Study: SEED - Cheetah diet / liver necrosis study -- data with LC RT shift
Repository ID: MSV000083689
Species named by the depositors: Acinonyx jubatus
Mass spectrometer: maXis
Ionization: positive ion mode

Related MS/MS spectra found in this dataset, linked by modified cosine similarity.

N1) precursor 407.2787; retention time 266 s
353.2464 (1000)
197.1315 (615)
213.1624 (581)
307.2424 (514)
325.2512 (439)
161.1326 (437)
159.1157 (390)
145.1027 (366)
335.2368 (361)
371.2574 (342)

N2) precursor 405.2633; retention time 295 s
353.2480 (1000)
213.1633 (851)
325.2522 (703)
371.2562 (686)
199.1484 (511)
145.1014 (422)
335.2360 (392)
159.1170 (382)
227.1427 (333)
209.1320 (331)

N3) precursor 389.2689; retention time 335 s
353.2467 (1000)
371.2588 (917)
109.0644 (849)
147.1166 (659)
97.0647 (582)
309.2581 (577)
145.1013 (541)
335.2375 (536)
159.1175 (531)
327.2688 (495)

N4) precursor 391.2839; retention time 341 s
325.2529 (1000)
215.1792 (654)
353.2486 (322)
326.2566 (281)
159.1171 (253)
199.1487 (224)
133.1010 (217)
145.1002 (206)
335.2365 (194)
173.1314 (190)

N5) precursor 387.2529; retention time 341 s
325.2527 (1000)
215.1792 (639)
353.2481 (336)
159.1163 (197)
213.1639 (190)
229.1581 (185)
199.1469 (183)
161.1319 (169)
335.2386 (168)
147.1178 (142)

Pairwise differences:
N4 to N1: +15.9948, +O
N2 to N1: +2.0154, +H2
N5 to N4: +4.0310, +H4
N5 to N3: +2.0160, +H2

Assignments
N1: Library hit: 3-alpha-7-beta-12-keto; C24H38O5; [M+H]+; CC(CCC(=O)O)C1CCC2C3C(O)CC4CC(O)CCC4(C)C3CC(=O)C12C. Compound class: Lipids and lipid-like molecules / Steroids and steroid derivatives.
N4: Assigned ions: 325.2529 C23H33O+, 215.1792 C16H23+, 199.1487 C15H19+, 159.1171 C12H15+. Composition C24H39O4+; not identified further. Class: Steroids and steroid derivatives. (p = 0.99)
N2: Level 3: related to the [M+H]+ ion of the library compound, COC(=O)CCC(C)C1CCC2C3C(O)CC4CC(O)CCC4(C)C3CC(=O)C12C, with -CH4 (-16.0313 Da). That gives C24H36O5 ([M+H]+). Treat the relationship as a lead only.
N5: Fragment formulas: 325.2527 C23H33O+, 229.1581 C16H21O+, 215.1792 C16H23+, 213.1639 C16H21+, 199.1469 C15H19+, 159.1163 C12H15+. Composition C24H35O4+; not identified further. Class: Steroids and steroid derivatives. (p = 0.99)
N3: Composition C24H37O4+; not identified further. Class: Steroids and steroid derivatives.
